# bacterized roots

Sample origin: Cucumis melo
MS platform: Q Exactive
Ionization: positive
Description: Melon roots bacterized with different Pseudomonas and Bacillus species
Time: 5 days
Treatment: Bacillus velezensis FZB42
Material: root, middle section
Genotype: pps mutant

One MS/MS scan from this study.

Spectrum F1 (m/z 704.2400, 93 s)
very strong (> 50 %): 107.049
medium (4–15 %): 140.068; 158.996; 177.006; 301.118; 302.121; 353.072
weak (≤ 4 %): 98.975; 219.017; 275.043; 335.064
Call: Unknown.
